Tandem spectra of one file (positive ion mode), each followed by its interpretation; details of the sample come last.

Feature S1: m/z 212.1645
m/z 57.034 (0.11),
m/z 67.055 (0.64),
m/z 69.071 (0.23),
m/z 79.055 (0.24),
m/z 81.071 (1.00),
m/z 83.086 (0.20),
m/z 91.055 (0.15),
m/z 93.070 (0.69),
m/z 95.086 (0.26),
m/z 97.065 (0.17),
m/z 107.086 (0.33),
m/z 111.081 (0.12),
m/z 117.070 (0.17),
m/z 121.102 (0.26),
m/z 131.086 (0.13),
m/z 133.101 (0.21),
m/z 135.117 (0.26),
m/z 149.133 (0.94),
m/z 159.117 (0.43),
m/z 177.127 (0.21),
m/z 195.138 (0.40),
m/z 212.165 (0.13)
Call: Ion formula C12H22NO2+; adduct and structure open.
Peaks: 212.165: C12H22NO2+ precursor | 195.138: C12H19O2+ loss of NH3 | 177.127: C12H17O+ loss of H2O + NH3 | 159.117: C12H15+ loss of 2 H2O + NH3 | 149.133: C11H17+ loss of CH5NO2 | 135.117: C10H15+ loss of C2H7NO2 | 133.101: C10H13+ loss of C2H9NO2 | 131.086: C10H11+ loss of C2H11NO2 | 121.102: C9H13+ loss of C3H9NO2 | 117.070: C9H9+ loss of C3H13NO2 | 111.081: C7H11O+ loss of C5H11NO | 107.086: C8H11+ loss of C4H11NO2 | 97.065: C6H9O+ loss of C6H13NO | 95.086: C7H11+ loss of C5H11NO2 | 93.070: C7H9+ loss of C5H13NO2 | 91.055: C7H7+ loss of C5H15NO2 | 83.086: C6H11+ loss of C6H11NO2 | 81.071: C6H9+ loss of C6H13NO2 | 79.055: C6H7+ loss of C6H15NO2 | 69.071: C5H9+ loss of C7H13NO2 | 67.055: C5H7+ loss of C7H15NO2 | 57.034: C3H5O+ loss of C9H17NO

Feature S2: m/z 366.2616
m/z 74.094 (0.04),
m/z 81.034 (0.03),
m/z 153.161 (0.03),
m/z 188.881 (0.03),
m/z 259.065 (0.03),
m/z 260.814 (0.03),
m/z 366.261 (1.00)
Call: No annotation.

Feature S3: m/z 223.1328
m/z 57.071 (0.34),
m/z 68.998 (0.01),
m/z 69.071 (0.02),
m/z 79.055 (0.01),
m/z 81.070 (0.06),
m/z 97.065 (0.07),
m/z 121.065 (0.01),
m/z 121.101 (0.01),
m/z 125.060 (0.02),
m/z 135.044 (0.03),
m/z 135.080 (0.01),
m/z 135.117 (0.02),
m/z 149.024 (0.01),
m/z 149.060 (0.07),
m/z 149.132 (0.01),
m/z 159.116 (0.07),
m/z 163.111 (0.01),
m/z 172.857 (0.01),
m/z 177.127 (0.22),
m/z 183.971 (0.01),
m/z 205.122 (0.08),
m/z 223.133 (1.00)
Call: C13H19O3+; most likely C13H18O3 as [M+H]+. No structure assigned.
Peaks: 223.133: C13H19O3+ precursor | 205.122: C13H17O2+ loss of H2O | 177.127: C12H17O+ loss of CH2O2 | 159.116: C12H15+ loss of CH2O2 + H2O | 149.060: C9H9O2+ loss of C4H10O | 135.117: C10H15+ loss of C3H4O3 | 135.044: C8H7O2+ loss of C5H12O | 125.060: C7H9O2+ loss of C6H10O | 97.065: C6H9O+ loss of C7H10O2 | 81.070: C6H9+ loss of C7H10O3 | 79.055: C6H7+ loss of C7H12O3 | 69.071: C5H9+ loss of C8H10O3 | 57.071: C4H9+ loss of C9H10O3

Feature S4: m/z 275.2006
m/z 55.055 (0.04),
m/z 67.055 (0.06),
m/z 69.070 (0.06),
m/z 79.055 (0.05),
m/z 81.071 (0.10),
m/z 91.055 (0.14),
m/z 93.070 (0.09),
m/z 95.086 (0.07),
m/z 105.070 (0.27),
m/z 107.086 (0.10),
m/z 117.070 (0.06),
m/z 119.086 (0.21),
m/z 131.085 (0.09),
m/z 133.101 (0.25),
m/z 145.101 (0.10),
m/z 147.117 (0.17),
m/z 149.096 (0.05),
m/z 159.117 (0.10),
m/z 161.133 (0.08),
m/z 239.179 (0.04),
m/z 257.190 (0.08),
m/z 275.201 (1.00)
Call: Ion formula C18H27O2+; adduct and structure open. Likely class: Fatty Acyls.
Peaks: 275.201: C18H27O2+ precursor | 257.190: C18H25O+ loss of H2O | 161.133: C12H17+ loss of C6H10O2 | 159.117: C12H15+ loss of C6H12O2 | 149.096: C10H13O+ loss of C8H14O | 147.117: C11H15+ loss of C7H12O2 | 145.101: C11H13+ loss of C7H14O2 | 133.101: C10H13+ loss of C8H14O2 | 131.085: C10H11+ loss of C8H16O2 | 119.086: C9H11+ loss of C9H16O2 | 117.070: C9H9+ loss of C9H18O2 | 107.086: C8H11+ loss of C10H16O2 | 105.070: C8H9+ loss of C10H18O2 | 95.086: C7H11+ loss of C11H16O2 | 93.070: C7H9+ loss of C11H18O2 | 91.055: C7H7+ loss of C11H20O2 | 81.071: C6H9+ loss of C12H18O2 | 79.055: C6H7+ loss of C12H20O2 | 69.070: C5H9+ | 67.055: C5H7+ | 55.055: C4H7+

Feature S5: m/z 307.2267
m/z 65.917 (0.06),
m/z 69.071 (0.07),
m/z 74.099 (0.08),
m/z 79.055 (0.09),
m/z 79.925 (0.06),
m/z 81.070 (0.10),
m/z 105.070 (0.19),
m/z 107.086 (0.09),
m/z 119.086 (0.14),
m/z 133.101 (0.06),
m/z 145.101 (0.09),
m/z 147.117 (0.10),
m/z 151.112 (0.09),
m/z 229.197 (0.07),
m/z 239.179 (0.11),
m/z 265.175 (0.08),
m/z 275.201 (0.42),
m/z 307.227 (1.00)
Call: Ion formula C19H31O3+; adduct and structure open.
Ranked candidates for C19H30O3 [M+H]+: CCC=CCC1C(=O)C=CC1CCCCCCCC(=O)OC, p=0.24 | none of these, p=0.76
Peaks: 307.227: C19H31O3+ precursor | 275.201: C18H27O2+ loss of CH4O | 239.179: C18H23+ loss of CH8O3 | 151.112: C10H15O+ loss of C9H16O2 | 147.117: C11H15+ loss of C8H16O3 | 133.101: C10H13+ loss of C9H18O3 | 119.086: C9H11+ loss of C10H20O3 | 107.086: C8H11+ | 105.070: C8H9+ | 81.070: C6H9+ | 79.055: C6H7+ | 69.071: C5H9+

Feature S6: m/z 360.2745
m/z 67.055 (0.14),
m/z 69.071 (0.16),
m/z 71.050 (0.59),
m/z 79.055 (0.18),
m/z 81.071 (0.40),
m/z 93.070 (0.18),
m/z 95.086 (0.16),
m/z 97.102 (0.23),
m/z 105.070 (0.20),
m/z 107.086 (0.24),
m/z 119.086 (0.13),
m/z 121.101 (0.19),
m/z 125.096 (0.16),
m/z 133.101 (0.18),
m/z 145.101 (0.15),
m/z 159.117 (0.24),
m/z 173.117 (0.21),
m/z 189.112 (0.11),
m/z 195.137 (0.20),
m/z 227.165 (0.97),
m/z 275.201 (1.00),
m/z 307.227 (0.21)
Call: C19H38NO5+; most likely C19H34O5 as [M+NH4]+. No structure assigned. Likely class: Fatty Acyls.
Peaks: 275.201: C18H27O2+ loss of CH11NO3 | 227.165: C13H23O3+ loss of C6H15NO2 | 189.112: C9H17O4+ loss of C10H21NO | 173.117: C9H17O3+ loss of C10H21NO2 | 159.117: C12H15+ | 145.101: C11H13+ | 133.101: C10H13+ | 125.096: C8H13O+ | 121.101: C9H13+ | 119.086: C9H11+ | 107.086: C8H11+ | 105.070: C8H9+ | 97.102: C7H13+ | 95.086: C7H11+ | 93.070: C7H9+ | 81.071: C6H9+ | 79.055: C6H7+ | 71.050: C4H7O+ | 69.071: C5H9+ | 67.055: C5H7+

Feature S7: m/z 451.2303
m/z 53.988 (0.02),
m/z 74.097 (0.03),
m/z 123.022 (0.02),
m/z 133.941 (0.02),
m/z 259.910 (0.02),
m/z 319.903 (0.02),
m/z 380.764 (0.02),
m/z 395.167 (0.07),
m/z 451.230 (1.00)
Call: Not annotated.

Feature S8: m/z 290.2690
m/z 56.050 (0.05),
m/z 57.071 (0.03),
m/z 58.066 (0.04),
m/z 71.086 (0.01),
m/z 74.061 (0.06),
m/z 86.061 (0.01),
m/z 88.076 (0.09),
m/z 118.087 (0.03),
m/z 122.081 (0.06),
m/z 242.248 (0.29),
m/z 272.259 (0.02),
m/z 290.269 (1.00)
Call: C16H36NO3+; most likely C16H35NO3 as [M+H]+. No structure assigned. Likely class: Organonitrogen compounds.
Ranked candidates for C16H35NO3 [M+H]+: N,N-bis(2-hydroxyethyl)dodecan-1-amine oxide, CCCCCCCCCCCC[N+]([O-])(CCO)CCO, p=0.49 | none of these, p=0.51
Peaks: 290.269: C16H36NO3+ precursor | 272.259: C16H34NO2+ loss of H2O | 242.248: C15H32NO+ loss of CH4O2 | 122.081: C4H12NO3+ loss of C12H24 | 118.087: C5H12NO2+ loss of C11H24O | 88.076: C4H10NO+ | 86.061: C4H8NO+ | 74.061: C3H8NO+ | 58.066: C3H8N+ | 57.071: C4H9+ | 56.050: C3H6N+

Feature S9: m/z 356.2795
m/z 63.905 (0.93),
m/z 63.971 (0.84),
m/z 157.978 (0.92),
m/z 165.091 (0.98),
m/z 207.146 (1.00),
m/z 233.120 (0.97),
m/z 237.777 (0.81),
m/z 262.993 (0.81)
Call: No annotation.

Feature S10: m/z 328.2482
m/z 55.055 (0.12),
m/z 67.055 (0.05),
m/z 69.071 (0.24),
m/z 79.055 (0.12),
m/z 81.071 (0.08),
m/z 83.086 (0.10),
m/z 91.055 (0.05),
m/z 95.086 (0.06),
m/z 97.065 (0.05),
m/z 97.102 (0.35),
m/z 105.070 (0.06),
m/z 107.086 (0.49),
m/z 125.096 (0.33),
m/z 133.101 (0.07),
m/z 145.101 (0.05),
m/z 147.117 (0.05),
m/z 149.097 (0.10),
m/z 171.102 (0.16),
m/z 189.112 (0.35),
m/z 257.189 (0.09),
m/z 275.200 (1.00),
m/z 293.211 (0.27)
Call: C18H34NO4+; most likely C18H30O4 as [M+NH4]+. No structure assigned.
Peaks: 275.200: C18H27O2+ loss of 2 H2O + NH3 | 189.112: C9H17O4+ loss of C9H17N | 171.102: C9H15O3+ loss of C9H19NO | 149.097: C10H13O+ loss of C8H21NO3 | 147.117: C11H15+ loss of C7H19NO4 | 145.101: C11H13+ loss of C7H21NO4 | 133.101: C10H13+ loss of C8H21NO4 | 125.096: C8H13O+ | 107.086: C8H11+ | 105.070: C8H9+ | 97.102: C7H13+ | 97.065: C6H9O+ | 95.086: C7H11+ | 91.055: C7H7+ | 83.086: C6H11+ | 81.071: C6H9+ | 79.055: C6H7+ | 69.071: C5H9+ | 67.055: C5H7+ | 55.055: C4H7+

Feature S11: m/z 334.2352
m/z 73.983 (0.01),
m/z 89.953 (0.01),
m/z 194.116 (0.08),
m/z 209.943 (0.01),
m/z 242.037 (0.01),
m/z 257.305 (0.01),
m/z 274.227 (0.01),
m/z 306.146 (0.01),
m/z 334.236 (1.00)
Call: Unknown.

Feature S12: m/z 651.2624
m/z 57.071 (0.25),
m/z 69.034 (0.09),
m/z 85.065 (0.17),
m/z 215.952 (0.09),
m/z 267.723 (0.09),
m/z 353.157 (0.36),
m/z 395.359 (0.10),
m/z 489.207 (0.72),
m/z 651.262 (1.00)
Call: Unknown.

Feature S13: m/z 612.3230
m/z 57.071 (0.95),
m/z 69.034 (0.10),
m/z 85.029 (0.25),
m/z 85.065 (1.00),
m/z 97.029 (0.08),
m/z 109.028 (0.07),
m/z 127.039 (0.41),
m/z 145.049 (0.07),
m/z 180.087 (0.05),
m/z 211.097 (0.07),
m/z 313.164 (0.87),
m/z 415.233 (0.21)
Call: C27H50NO14+; most likely C27H46O14 as [M+NH4]+. No structure assigned. Likely class: Saccharolipids.
Ranked candidates for C27H46O14 [M+NH4]+: O-acyl sugar AS3, CCC(C)C(=O)OC1C(CO)OC(OC2(CO)OC(CO)C(O)C2O)C(OC(=O)C(C)CC)C1OC(=O)C(C)CC, p=0.18 | CC(C)CC(=O)OC1C(CO)OC(OC2(CO)OC(CO)C(O)C2O)C(OC(=O)CC(C)C)C1OC(=O)CC(C)C, p=0.04 | none of these, p=0.78
Peaks: 415.233: C21H35O8+ loss of C6H15NO6 | 211.097: C11H15O4+ | 180.087: C6H14NO5+ | 145.049: C6H9O4+ | 127.039: C6H7O3+ | 109.028: C6H5O2+ | 97.029: C5H5O2+ | 85.065: C5H9O+ | 85.029: C4H5O2+ | 69.034: C4H5O+ | 57.071: C4H9+

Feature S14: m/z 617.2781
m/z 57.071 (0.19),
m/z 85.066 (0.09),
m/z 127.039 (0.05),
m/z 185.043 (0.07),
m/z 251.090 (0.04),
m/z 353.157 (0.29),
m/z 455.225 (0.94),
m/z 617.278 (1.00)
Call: C27H46NaO14+; most likely C27H46O14 as [M+Na]+. No structure assigned. Likely class: Saccharolipids.
Ranked candidates for C27H46O14 [M+Na]+: O-acyl sugar AS3, CCC(C)C(=O)OC1C(CO)OC(OC2(CO)OC(CO)C(O)C2O)C(OC(=O)C(C)CC)C1OC(=O)C(C)CC, p=0.10 | CC(C)CC(=O)OC1C(CO)OC(OC2(CO)OC(CO)C(O)C2O)C(OC(=O)CC(C)C)C1OC(=O)CC(C)C, p=0.07 | CCC(C)C(=O)OC1C(O)C(OC2(CO)OC(CO)C(O)C2OC(=O)CC(C)C)OC(CO)C1OC(=O)CC(C)C, p=0.05 | CCC(C)C(=O)OC1C(OC(=O)CC(C)C)C(CO)OC(OC2(CO)OC(CO)C(O)C2O)C1OC(=O)CC(C)C (in silico), p=0.03 | none of these, p=0.75
Peaks: 617.278: C27H46NaO14+ precursor | 455.225: C21H36NaO9+ loss of C6H10O5 | 185.043: C6H10NaO5+ | 127.039: C6H7O3+ | 85.066: C5H9O+ | 57.071: C4H9+

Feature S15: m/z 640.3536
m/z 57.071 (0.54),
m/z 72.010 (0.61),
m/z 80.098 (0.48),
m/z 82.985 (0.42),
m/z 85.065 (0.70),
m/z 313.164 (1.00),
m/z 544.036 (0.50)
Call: No annotation.

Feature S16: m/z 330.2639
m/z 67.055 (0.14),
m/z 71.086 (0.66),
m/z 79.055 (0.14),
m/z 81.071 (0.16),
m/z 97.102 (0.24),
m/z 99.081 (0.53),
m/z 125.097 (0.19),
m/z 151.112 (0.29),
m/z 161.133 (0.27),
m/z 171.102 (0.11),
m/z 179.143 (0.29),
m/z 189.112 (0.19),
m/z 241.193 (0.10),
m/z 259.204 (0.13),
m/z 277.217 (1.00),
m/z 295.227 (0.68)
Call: C18H36NO4+; most likely C18H32O4 as [M+NH4]+. No structure assigned.
Peaks: 277.217: C18H29O2+ loss of 2 H2O + NH3 | 189.112: C9H17O4+ loss of C9H19N | 179.143: C12H19O+ loss of C6H17NO3 | 171.102: C9H15O3+ loss of C9H21NO | 161.133: C12H17+ loss of C6H19NO4 | 151.112: C10H15O+ loss of C8H21NO3 | 125.097: C8H13O+ | 99.081: C6H11O+ | 97.102: C7H13+ | 81.071: C6H9+ | 79.055: C6H7+ | 71.086: C5H11+ | 67.055: C5H7+

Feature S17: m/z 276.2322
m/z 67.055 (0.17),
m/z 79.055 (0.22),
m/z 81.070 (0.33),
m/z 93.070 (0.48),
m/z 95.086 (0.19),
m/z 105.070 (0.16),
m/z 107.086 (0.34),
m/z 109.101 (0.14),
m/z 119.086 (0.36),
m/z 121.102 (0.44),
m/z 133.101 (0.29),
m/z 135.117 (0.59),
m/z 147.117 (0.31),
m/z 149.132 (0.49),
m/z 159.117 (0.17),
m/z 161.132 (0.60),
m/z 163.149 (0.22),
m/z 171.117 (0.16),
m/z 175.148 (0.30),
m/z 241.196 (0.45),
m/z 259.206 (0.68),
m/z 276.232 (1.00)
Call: Ion formula C18H30NO+; adduct and structure open.
Peaks: 276.232: C18H30NO+ precursor | 259.206: C18H27O+ loss of NH3 | 241.196: C18H25+ loss of H2O + NH3 | 175.148: C13H19+ loss of C5H11NO | 163.149: C12H19+ loss of C6H11NO | 161.132: C12H17+ loss of C6H13NO | 159.117: C12H15+ loss of C6H15NO | 149.132: C11H17+ loss of C7H13NO | 147.117: C11H15+ loss of C7H15NO | 135.117: C10H15+ loss of C8H15NO | 133.101: C10H13+ loss of C8H17NO | 121.102: C9H13+ loss of C9H17NO | 119.086: C9H11+ loss of C9H19NO | 109.101: C8H13+ loss of C10H17NO | 107.086: C8H11+ loss of C10H19NO | 105.070: C8H9+ loss of C10H21NO | 95.086: C7H11+ loss of C11H19NO | 93.070: C7H9+ loss of C11H21NO | 81.070: C6H9+ loss of C12H21NO | 79.055: C6H7+ loss of C12H23NO | 67.055: C5H7+

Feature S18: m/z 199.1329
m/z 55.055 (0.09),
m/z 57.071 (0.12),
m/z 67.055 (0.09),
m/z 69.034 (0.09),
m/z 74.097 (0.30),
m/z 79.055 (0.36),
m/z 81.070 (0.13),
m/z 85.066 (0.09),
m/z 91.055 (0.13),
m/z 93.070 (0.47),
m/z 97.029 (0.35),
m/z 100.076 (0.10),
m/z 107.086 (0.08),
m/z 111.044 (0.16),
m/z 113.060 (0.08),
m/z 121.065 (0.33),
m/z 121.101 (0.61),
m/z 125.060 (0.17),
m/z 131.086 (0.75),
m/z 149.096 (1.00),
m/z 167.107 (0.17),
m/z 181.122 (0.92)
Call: C11H19O3+; most likely C11H18O3 as [M+H]+. No structure assigned.
Peaks: 181.122: C11H17O2+ loss of H2O | 167.107: C10H15O2+ loss of CH4O | 149.096: C10H13O+ loss of CH6O2 | 131.086: C10H11+ loss of CH8O3 | 125.060: C7H9O2+ loss of C4H10O | 121.101: C9H13+ loss of C2H6O3 | 121.065: C8H9O+ loss of C3H10O2 | 113.060: C6H9O2+ loss of C5H10O | 111.044: C6H7O2+ loss of C5H12O | 107.086: C8H11+ loss of C3H8O3 | 97.029: C5H5O2+ loss of C6H14O | 93.070: C7H9+ loss of C4H10O3 | 91.055: C7H7+ loss of C4H12O3 | 85.066: C5H9O+ loss of C6H10O2 | 81.070: C6H9+ loss of C5H10O3 | 79.055: C6H7+ loss of C5H12O3 | 69.034: C4H5O+ loss of C7H14O2 | 67.055: C5H7+ loss of C6H12O3 | 57.071: C4H9+ loss of C7H10O3 | 55.055: C4H7+ loss of C7H12O3

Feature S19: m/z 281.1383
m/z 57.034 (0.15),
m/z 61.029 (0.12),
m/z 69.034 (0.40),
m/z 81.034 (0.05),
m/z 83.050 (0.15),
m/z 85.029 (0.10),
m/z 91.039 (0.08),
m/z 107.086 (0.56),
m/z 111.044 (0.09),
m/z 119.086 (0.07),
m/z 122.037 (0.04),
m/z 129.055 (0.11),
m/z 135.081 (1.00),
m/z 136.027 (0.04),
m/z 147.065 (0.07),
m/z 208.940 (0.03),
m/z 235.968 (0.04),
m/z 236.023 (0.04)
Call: Ion formula C15H21O5+; adduct and structure open.
Ranked candidates for C15H22O6 [M+H-H2O]+: Cc1ccc(C2OC(CO)C(O)C(C(O)CO)O2)cc1C, p=0.27 | Cc1ccc(C2OCC(O)C(C(O)C(O)CO)O2)cc1C, p=0.09 | Cc1ccc(C2OCC(O)C(C(O)C(O)CO)O2)c(C)c1, p=0.07 | none of these, p=0.57
Peaks: 147.065: C6H11O4+ loss of C9H10O | 135.081: C9H11O+ loss of C6H10O4 | 129.055: C6H9O3+ loss of C9H12O2 | 119.086: C9H11+ loss of C6H10O5 | 111.044: C6H7O2+ loss of C9H14O3 | 107.086: C8H11+ loss of C7H10O5 | 91.039: C3H7O3+ loss of C12H14O2 | 85.029: C4H5O2+ loss of C11H16O3 | 83.050: C5H7O+ loss of C10H14O4 | 81.034: C5H5O+ | 69.034: C4H5O+ | 61.029: C2H5O2+ | 57.034: C3H5O+

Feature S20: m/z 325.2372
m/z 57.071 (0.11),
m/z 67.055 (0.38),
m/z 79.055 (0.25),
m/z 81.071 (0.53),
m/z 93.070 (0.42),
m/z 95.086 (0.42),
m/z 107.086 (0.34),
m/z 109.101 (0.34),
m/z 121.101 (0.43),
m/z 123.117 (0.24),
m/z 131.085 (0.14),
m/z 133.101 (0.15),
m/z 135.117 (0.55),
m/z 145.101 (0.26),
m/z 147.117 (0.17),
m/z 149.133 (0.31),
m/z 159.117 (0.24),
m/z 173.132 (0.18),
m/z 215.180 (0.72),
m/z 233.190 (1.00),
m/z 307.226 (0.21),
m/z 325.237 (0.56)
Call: Ion formula C19H33O4+; adduct and structure open.
Peaks: 325.237: C19H33O4+ precursor | 233.190: C16H25O+ loss of C3H8O3 | 215.180: C16H23+ loss of C3H10O4 | 173.132: C13H17+ loss of C6H16O4 | 159.117: C12H15+ loss of C7H18O4 | 149.133: C11H17+ loss of C8H16O4 | 147.117: C11H15+ loss of C8H18O4 | 145.101: C11H13+ loss of C8H20O4 | 135.117: C10H15+ loss of C9H18O4 | 133.101: C10H13+ loss of C9H20O4 | 131.085: C10H11+ loss of C9H22O4 | 123.117: C9H15+ | 121.101: C9H13+ | 109.101: C8H13+ | 107.086: C8H11+ | 95.086: C7H11+ | 93.070: C7H9+ | 81.071: C6H9+ | 79.055: C6H7+ | 67.055: C5H7+ | 57.071: C4H9+

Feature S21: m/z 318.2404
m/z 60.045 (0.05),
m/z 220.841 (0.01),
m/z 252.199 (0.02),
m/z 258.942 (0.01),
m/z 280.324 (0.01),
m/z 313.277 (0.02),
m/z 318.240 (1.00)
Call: No annotation.

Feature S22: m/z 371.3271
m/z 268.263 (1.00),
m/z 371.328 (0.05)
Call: Ion formula C21H43N2O3+; adduct and structure open.
Peaks: 371.328: C21H43N2O3+ precursor | 268.263: C17H34NO+ loss of C4H9NO2

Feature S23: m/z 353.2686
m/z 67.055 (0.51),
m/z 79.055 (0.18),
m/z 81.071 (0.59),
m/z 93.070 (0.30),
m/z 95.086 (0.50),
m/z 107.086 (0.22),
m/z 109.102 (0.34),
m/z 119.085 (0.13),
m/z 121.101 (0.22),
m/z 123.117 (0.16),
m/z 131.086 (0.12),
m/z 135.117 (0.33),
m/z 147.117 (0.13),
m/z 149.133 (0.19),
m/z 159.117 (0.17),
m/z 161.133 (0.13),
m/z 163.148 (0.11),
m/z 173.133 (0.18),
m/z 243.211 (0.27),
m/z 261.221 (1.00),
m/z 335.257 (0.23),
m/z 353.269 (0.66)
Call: Ion formula C21H37O4+; adduct and structure open. Likely class: Fatty Acyls.
Peaks: 353.269: C21H37O4+ precursor | 261.221: C18H29O+ loss of C3H8O3 | 243.211: C18H27+ loss of C3H10O4 | 173.133: C13H17+ loss of C8H20O4 | 163.148: C12H19+ loss of C9H18O4 | 161.133: C12H17+ loss of C9H20O4 | 159.117: C12H15+ loss of C9H22O4 | 149.133: C11H17+ | 147.117: C11H15+ | 135.117: C10H15+ | 131.086: C10H11+ | 123.117: C9H15+ | 121.101: C9H13+ | 119.085: C9H11+ | 109.102: C8H13+ | 107.086: C8H11+ | 95.086: C7H11+ | 93.070: C7H9+ | 81.071: C6H9+ | 79.055: C6H7+ | 67.055: C5H7+

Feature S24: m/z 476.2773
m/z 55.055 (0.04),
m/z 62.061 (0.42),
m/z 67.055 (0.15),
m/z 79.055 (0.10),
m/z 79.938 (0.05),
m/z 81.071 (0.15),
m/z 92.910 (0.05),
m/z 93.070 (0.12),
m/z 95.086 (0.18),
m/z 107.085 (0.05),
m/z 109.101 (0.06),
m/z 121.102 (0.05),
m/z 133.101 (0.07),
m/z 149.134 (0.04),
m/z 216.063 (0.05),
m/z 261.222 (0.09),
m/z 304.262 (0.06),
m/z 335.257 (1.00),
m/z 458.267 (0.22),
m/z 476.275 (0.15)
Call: Fragments are those of a lysophosphatidylethanolamine. Mass fits LPE 18:3, C23H42NO7P, as [M+H]+. Double-bond position and branching are not determined.
Peaks: 476.275: C23H43NO7P+ precursor | 261.222: C18H29O+ | 216.063: C5H15NO6P+ | 149.134: C11H17+ | 133.101: C10H13+ | 121.102: C9H13+ | 109.101: C8H13+ | 107.085: C8H11+ | 95.086: C7H11+ | 93.070: C7H9+ | 81.071: C6H9+ | 79.055: C6H7+ | 67.055: C5H7+ | 62.061: C2H8NO+ | 55.055: C4H7+

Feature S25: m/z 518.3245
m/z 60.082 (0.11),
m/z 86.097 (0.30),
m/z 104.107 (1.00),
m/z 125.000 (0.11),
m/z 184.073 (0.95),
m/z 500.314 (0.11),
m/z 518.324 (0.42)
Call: [M+H]+ of LPC 18:3, C26H48NO7P (rule-based lipid annotation).
Peaks: 518.324: C26H49NO7P+ precursor | 500.314: C26H47NO6P+ loss of H2O | 184.073: C5H15NO4P+ | 125.000: C2H6O4P+ | 104.107: C5H14NO+ | 86.097: C5H12N+ | 60.082: C3H10N+
